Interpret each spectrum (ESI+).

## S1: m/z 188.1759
72.0437 5 C3H6NO+ (loss of C6H16N2)
72.0802 100 C4H10N+ (loss of C5H12N2O)
73.0825 4
84.0798 25 C5H10N+ (loss of C4H12N2O)
84.9585 9
85.0825 3
100.0752 50 C5H10NO+ (loss of C4H12N2)
Call: Tentative: N1-Acetylspermidine (C9H21N3O, [M+H]+), CC(=O)NCCCNCCCCN, or a close isomer. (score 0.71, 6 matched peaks). RT 0.2 min.

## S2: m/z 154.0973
68.0484 13 C4H6N+ (loss of C3H6N2O)
82.0520 3
83.0591 12 C4H7N2+ (*Cc1cnc[nH]1)
95.0593 100 C5H7N2+ (*CCc1cnc[nH]1)
96.0627 6
Call: Neutral formula C7H11N3O ([M+H]+); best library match N-Acetylhistamine, SMILES n1c[nH]c(CCN=C(C)O)c1. RT 0.3 min.

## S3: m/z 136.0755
65.0377 19 C5H5+ (loss of C3H5NO)
77.0379 42 C6H5+ (loss of C2H5NO)
91.0531 100 C7H7+ (loss of CH3NO)
92.0574 7
93.0570 6
95.0478 8 C6H7O+ (loss of C2H3N)
103.0537 7
105.0435 11
107.0483 60 C7H7O+ (loss of CH3N)
117.0563 8
Call: Composition C8H10NO+; not identified further. May be an in-source fragment. Confidence 1.00. RT 0.3 min.

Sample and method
Sample origin: Homo sapiens
Instrument: maXis
Study design: Untargeted metabolomics of human fecal samples from people with inflammatory bowel disease (Crohn's disease, ulcerative colitis) and healthy people, to relate metabolite profiles to disease group and severity. Runs include extraction blanks, no-injection blanks and standard mixes.
Preparation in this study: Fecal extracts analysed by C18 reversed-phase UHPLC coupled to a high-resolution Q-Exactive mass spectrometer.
Material: feces
Clinical group: Crohn's disease
Data set: IBD Severity Part 2 Human Samples
